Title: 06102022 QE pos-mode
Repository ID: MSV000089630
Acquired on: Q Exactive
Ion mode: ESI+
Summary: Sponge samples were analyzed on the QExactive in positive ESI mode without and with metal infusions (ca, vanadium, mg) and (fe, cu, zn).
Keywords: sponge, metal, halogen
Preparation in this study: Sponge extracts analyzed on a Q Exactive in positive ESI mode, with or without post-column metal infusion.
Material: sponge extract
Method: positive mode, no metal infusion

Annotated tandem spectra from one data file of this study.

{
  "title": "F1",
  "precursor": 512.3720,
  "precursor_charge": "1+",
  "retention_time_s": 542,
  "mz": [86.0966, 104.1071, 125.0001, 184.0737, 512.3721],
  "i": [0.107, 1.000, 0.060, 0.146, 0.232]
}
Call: Ion formula C25H55NO7P+; adduct and structure open. Likely class: Glycerophospholipids. (p = 0.99).
Assigned peaks: m/z 512.3721 precursor | m/z 184.0737 C5H15NO4P+ | m/z 125.0001 C2H6O4P+ | m/z 104.1071 C5H14NO+ | m/z 86.0966 C5H12N+

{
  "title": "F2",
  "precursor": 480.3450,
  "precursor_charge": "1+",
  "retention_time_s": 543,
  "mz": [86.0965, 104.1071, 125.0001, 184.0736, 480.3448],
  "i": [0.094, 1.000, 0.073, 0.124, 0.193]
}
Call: Ion formula C24H51NO6P+; adduct and structure open. (p = 1.00).
Assigned peaks: m/z 480.3448 precursor | m/z 184.0736 C5H15NO4P+ | m/z 125.0001 C2H6O4P+ | m/z 104.1071 C5H14NO+ | m/z 86.0965 C5H12N+

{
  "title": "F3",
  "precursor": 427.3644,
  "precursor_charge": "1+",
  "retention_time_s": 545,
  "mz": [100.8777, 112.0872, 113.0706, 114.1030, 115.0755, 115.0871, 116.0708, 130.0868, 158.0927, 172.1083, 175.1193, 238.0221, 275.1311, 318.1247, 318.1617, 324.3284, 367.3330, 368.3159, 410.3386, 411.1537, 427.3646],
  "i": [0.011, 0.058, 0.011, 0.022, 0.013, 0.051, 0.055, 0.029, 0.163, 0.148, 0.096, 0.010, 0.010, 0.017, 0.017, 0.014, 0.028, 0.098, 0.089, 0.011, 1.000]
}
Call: C23H47N4O3+; most likely C23H46N4O3 as [M+H]+. No structure assigned. (p = 0.95).
Possible structures for C23H46N4O3 [M+H]+ (probability): CCCCCCCCCCCCCCCCC(=O)NC(CCCNC(=N)N)C(=O)O (in silico), p=12% | none of these, p=88%
Assigned peaks: m/z 427.3646 precursor | m/z 410.3386 C23H44N3O3+ (loss of NH3) | m/z 368.3159 C22H42NO3+ (loss of CH5N3) | m/z 367.3330 C22H43N2O2+ (loss of CH4N2O) | m/z 175.1193 C6H15N4O2+ | m/z 172.1083 C7H14N3O2+ | m/z 158.0927 C6H12N3O2+ | m/z 130.0868 C6H12NO2+ | m/z 116.0708 C5H10NO2+ | m/z 115.0871 C5H11N2O+ | m/z 115.0755 C6H11O2+ | m/z 114.1030 C5H12N3+ | m/z 113.0706 C5H9N2O+ | m/z 112.0872 C5H10N3+

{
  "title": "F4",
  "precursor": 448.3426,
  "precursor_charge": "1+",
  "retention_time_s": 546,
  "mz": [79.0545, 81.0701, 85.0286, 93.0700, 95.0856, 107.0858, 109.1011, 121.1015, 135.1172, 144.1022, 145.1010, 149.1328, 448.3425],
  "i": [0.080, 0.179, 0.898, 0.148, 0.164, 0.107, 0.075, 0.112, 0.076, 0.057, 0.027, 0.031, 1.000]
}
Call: C27H45NO4, [M+H]+: CAR 20:4 or an isomer (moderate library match).
Assigned peaks: m/z 448.3425 precursor | m/z 145.1010 C11H13+ | m/z 144.1022 C7H14NO2+ | m/z 135.1172 C10H15+ | m/z 121.1015 C9H13+ | m/z 109.1011 C8H13+ | m/z 107.0858 C8H11+ | m/z 95.0856 C7H11+ | m/z 93.0700 C7H9+ | m/z 85.0286 C4H5O2+ | m/z 81.0701 C6H9+ | m/z 79.0545 C6H7+

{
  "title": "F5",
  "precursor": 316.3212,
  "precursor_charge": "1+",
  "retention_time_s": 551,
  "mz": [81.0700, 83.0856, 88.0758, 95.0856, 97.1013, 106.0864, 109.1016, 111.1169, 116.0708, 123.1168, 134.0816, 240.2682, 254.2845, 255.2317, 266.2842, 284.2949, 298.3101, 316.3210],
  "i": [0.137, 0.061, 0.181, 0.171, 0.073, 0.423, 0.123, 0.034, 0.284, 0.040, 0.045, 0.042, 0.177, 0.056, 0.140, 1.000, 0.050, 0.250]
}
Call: Ion formula C19H42NO2+; adduct and structure open. (p = 0.98).
Assigned peaks: m/z 316.3210 precursor | m/z 298.3101 C19H40NO+ (loss of H2O) | m/z 284.2949 C18H38NO+ (loss of CH4O) | m/z 266.2842 C18H36N+ (loss of CH6O2) | m/z 254.2845 C17H36N+ (loss of C2H6O2) | m/z 240.2682 C16H34N+ (loss of C3H8O2) | m/z 123.1168 C9H15+ | m/z 109.1016 C8H13+ | m/z 106.0864 C4H12NO2+ | m/z 97.1013 C7H13+ | m/z 95.0856 C7H11+ | m/z 88.0758 C4H10NO+ | m/z 83.0856 C6H11+ | m/z 81.0700 C6H9+

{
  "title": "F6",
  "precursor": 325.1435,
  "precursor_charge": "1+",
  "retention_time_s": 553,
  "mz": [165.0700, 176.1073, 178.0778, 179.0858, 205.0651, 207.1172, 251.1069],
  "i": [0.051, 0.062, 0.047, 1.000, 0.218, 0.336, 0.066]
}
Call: C20H21O4+; most likely C20H20O4 as [M+H]+. No structure assigned. (p = 0.96).
Possible structures for C20H20O4 [M+H]+ (probability): ethyl 9-(2-ethoxy-2-oxoethyl)fluorene-9-carboxylate, CCOC(=O)CC1(C(=O)OCC)c2ccccc2-c2ccccc21, p=30% | CCOC(=O)C1(C(=O)OCC)Cc2ccccc2-c2ccccc21 (in silico), p=8% | diethyl 2-(9H-fluoren-9-yl)propanedioate, CCOC(=O)C(C(=O)OCC)C1c2ccccc2-c2ccccc21, p=7% | none of these, p=55%
Assigned peaks: m/z 251.1069 C17H15O2+ (loss of C3H6O2) | m/z 207.1172 C16H15+ | m/z 205.0651 C15H9O+ | m/z 179.0858 C14H11+ | m/z 165.0700 C13H9+

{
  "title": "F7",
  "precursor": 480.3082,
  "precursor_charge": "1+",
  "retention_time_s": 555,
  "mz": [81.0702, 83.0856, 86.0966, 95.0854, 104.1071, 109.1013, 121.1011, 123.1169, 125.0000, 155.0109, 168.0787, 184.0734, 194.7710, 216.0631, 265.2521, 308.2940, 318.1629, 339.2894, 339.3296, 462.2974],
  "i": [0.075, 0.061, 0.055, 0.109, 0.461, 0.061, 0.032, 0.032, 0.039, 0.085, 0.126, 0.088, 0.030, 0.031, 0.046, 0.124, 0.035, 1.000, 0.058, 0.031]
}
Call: Ion formula C23H47NO7P+; adduct and structure open. (p = 1.00).
Assigned peaks: m/z 339.2894 C21H39O3+ | m/z 265.2521 C18H33O+ | m/z 184.0734 C5H15NO4P+ | m/z 168.0787 C5H15NO3P+ | m/z 155.0109 C3H8O5P+ | m/z 109.1013 C8H13+ | m/z 104.1071 C5H14NO+ | m/z 95.0854 C7H11+ | m/z 86.0966 C5H12N+ | m/z 83.0856 C6H11+ | m/z 81.0702 C6H9+

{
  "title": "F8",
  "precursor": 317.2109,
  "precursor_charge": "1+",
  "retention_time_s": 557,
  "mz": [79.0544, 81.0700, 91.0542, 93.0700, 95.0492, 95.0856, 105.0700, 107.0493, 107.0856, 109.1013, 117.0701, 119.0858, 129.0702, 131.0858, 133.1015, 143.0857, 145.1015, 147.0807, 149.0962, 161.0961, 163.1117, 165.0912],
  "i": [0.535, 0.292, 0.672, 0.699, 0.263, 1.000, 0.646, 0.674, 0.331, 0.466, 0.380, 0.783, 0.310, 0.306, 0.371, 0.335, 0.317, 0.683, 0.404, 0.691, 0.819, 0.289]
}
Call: C20H29O3+; most likely C20H28O3 as [M+H]+. No structure assigned. (p = 0.81).
Assigned peaks: m/z 165.0912 C10H13O2+ | m/z 163.1117 C11H15O+ | m/z 161.0961 C11H13O+ | m/z 149.0962 C10H13O+ | m/z 147.0807 C10H11O+ | m/z 145.1015 C11H13+ | m/z 143.0857 C11H11+ | m/z 133.1015 C10H13+ | m/z 131.0858 C10H11+ | m/z 129.0702 C10H9+ | m/z 119.0858 C9H11+ | m/z 117.0701 C9H9+ | m/z 109.1013 C8H13+ | m/z 107.0856 C8H11+ | m/z 107.0493 C7H7O+ | m/z 105.0700 C8H9+ | m/z 95.0856 C7H11+ | m/z 95.0492 C6H7O+ | m/z 93.0700 C7H9+ | m/z 91.0542 C7H7+ | m/z 81.0700 C6H9+ | m/z 79.0544 C6H7+

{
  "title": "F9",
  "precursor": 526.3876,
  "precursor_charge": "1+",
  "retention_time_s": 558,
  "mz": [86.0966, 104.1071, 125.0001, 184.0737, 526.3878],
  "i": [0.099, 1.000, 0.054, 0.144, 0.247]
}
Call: Ion formula C26H57NO7P+; adduct and structure open. (p = 1.00).
Assigned peaks: m/z 526.3878 precursor | m/z 184.0737 C5H15NO4P+ | m/z 125.0001 C2H6O4P+ | m/z 104.1071 C5H14NO+ | m/z 86.0966 C5H12N+

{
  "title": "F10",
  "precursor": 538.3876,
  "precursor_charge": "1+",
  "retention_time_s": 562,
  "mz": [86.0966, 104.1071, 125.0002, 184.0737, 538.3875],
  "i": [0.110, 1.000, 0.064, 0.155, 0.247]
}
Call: Ion formula C27H57NO7P+; adduct and structure open. Likely class: Glycerophospholipids. (p = 0.99).
Assigned peaks: m/z 538.3875 precursor | m/z 184.0737 C5H15NO4P+ | m/z 125.0002 C2H6O4P+ | m/z 104.1071 C5H14NO+ | m/z 86.0966 C5H12N+

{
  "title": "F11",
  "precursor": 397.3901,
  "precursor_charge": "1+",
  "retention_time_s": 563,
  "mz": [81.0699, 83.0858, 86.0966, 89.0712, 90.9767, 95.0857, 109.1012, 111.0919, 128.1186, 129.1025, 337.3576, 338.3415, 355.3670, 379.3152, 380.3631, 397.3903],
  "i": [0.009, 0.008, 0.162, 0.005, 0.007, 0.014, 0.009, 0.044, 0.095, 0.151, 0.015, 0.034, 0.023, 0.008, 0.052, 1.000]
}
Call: C23H49N4O+; most likely C23H48N4O as [M+H]+. No structure assigned. (p = 0.98).
Possible structures for C23H48N4O [M+H]+ (probability): CCCCCCCCCCCCCCCCC(=O)NCCCCCN=C(N)N (in silico), p=19% | none of these, p=81%
Assigned peaks: m/z 397.3903 precursor | m/z 380.3631 C23H46N3O+ (loss of NH3) | m/z 338.3415 C22H44NO+ (loss of CH5N3) | m/z 337.3576 C22H45N2+ (loss of CH4N2O) | m/z 129.1025 C6H13N2O+ | m/z 128.1186 C6H14N3+ | m/z 111.0919 C6H11N2+ | m/z 109.1012 C8H13+ | m/z 95.0857 C7H11+ | m/z 86.0966 C5H12N+ | m/z 83.0858 C6H11+ | m/z 81.0699 C6H9+

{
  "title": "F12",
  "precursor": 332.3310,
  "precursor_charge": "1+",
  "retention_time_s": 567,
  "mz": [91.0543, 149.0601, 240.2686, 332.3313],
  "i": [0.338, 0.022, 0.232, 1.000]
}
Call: Ion formula C23H42N+; adduct and structure open. (p = 1.00).
Assigned peaks: m/z 332.3313 precursor | m/z 240.2686 C16H34N+ (loss of C7H8) | m/z 91.0543 C7H7+

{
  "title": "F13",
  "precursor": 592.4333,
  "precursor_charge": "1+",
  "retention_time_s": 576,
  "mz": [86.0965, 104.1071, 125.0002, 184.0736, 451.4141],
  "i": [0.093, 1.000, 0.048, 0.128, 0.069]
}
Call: Ion formula C31H63NO7P+; adduct and structure open. (p = 0.99).
Assigned peaks: m/z 451.4141 C29H55O3+ | m/z 184.0736 C5H15NO4P+ | m/z 125.0002 C2H6O4P+ | m/z 104.1071 C5H14NO+ | m/z 86.0965 C5H12N+

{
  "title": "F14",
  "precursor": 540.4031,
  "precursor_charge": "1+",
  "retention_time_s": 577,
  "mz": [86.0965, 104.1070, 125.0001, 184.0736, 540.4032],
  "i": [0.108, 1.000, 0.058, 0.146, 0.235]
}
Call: Ion formula C27H59NO7P+; adduct and structure open. (p = 1.00).
Assigned peaks: m/z 540.4032 precursor | m/z 184.0736 C5H15NO4P+ | m/z 125.0001 C2H6O4P+ | m/z 104.1070 C5H14NO+ | m/z 86.0965 C5H12N+

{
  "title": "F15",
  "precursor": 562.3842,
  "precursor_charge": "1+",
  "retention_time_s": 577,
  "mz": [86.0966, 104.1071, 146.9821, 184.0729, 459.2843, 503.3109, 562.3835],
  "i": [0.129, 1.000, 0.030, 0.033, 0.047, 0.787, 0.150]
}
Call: C27H58NNaO7P+; most likely C27H58NO7P as [M+Na]+. No structure assigned. (p = 0.99).
Assigned peaks: m/z 562.3835 precursor | m/z 503.3109 C24H49NaO7P+ (loss of C3H9N) | m/z 459.2843 C22H45NaO6P+ | m/z 104.1071 C5H14NO+ | m/z 86.0966 C5H12N+

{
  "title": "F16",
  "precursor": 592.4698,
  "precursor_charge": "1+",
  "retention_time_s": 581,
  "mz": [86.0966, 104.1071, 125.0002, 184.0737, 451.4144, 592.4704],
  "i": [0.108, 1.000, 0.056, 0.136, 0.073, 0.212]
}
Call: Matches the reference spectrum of LPC O-24:1: C32H66NO6P, ion [M+H]+.
Assigned peaks: m/z 592.4704 precursor | m/z 184.0737 C5H15NO4P+ | m/z 125.0002 C2H6O4P+ | m/z 104.1071 C5H14NO+ | m/z 86.0966 C5H12N+

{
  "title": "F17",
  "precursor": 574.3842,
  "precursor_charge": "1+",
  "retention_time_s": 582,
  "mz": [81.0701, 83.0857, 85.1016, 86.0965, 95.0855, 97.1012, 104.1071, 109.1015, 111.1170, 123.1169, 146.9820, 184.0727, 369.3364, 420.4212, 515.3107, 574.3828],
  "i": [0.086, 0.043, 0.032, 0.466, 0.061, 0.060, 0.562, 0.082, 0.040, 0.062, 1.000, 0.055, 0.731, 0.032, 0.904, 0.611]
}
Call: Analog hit: LPC 16:0 | [M+Na]+ | delta +56.0626 | +C4H8. Likely C28H58NO7P, observed as [M+Na]+. Probably C4H8 more (longer chain); the site is not known. The link is tentative.
Assigned peaks: m/z 574.3828 precursor | m/z 515.3107 C25H49NaO7P+ (loss of C3H9N) | m/z 369.3364 C23H45O3+ | m/z 146.9820 C2H5NaO4P+ | m/z 123.1169 C9H15+ | m/z 109.1015 C8H13+ | m/z 104.1071 C5H14NO+ | m/z 97.1012 C7H13+ | m/z 95.0855 C7H11+ | m/z 86.0965 C5H12N+ | m/z 85.1016 C6H13+ | m/z 83.0857 C6H11+ | m/z 81.0701 C6H9+

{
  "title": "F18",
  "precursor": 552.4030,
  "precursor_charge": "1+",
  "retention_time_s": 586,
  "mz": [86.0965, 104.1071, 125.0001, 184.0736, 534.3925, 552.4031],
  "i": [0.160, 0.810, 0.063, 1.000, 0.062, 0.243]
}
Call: Level 3: LPC 20:0 | C28H58NO7P | [M+H]+.
Assigned peaks: m/z 552.4031 precursor | m/z 534.3925 C28H57NO6P+ (loss of H2O) | m/z 184.0736 C5H15NO4P+ | m/z 125.0001 C2H6O4P+ | m/z 104.1071 C5H14NO+ | m/z 86.0965 C5H12N+

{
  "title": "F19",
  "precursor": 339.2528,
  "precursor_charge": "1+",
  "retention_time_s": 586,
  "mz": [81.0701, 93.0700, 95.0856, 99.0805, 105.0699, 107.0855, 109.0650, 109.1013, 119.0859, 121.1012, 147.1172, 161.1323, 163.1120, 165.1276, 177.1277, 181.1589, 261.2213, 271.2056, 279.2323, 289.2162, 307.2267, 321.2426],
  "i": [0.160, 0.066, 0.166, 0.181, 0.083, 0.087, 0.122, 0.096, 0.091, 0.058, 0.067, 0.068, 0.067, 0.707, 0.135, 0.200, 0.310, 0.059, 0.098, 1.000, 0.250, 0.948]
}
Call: C20H35O4+; most likely C20H34O4 as [M+H]+. No structure assigned. (p = 0.99).
Assigned peaks: m/z 321.2426 C20H33O3+ (loss of H2O) | m/z 307.2267 C19H31O3+ (loss of CH4O) | m/z 289.2162 C19H29O2+ (loss of CH6O2) | m/z 279.2323 C18H31O2+ (loss of C2H4O2) | m/z 271.2056 C19H27O+ (loss of CH8O3) | m/z 261.2213 C18H29O+ (loss of C2H6O3) | m/z 181.1589 C12H21O+ | m/z 177.1277 C12H17O+ | m/z 165.1276 C11H17O+ | m/z 163.1120 C11H15O+ | m/z 161.1323 C12H17+ | m/z 147.1172 C11H15+ | m/z 121.1012 C9H13+ | m/z 119.0859 C9H11+ | m/z 109.1013 C8H13+ | m/z 109.0650 C7H9O+ | m/z 107.0855 C8H11+ | m/z 105.0699 C8H9+ | m/z 99.0805 C6H11O+ | m/z 95.0856 C7H11+ | m/z 93.0700 C7H9+ | m/z 81.0701 C6H9+

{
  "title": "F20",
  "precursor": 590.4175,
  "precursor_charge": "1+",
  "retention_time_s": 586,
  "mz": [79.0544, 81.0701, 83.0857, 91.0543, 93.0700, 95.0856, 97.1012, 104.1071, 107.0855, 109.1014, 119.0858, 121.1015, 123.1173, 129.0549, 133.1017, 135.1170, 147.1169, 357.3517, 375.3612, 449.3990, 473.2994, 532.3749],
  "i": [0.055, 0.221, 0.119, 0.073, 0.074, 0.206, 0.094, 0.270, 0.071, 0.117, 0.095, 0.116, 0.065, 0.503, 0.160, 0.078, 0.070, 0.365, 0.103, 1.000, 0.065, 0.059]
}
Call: C31H61NO7P+; most likely C31H60NO7P as [M+H]+. No structure assigned. (p = 0.99).
Assigned peaks: m/z 449.3990 C29H53O3+ | m/z 357.3517 C26H45+ | m/z 147.1169 C11H15+ | m/z 135.1170 C10H15+ | m/z 133.1017 C10H13+ | m/z 129.0549 C6H9O3+ | m/z 123.1173 C9H15+ | m/z 121.1015 C9H13+ | m/z 119.0858 C9H11+ | m/z 109.1014 C8H13+ | m/z 107.0855 C8H11+ | m/z 104.1071 C5H14NO+ | m/z 97.1012 C7H13+ | m/z 95.0856 C7H11+ | m/z 93.0700 C7H9+ | m/z 91.0543 C7H7+ | m/z 83.0857 C6H11+ | m/z 81.0701 C6H9+ | m/z 79.0544 C6H7+
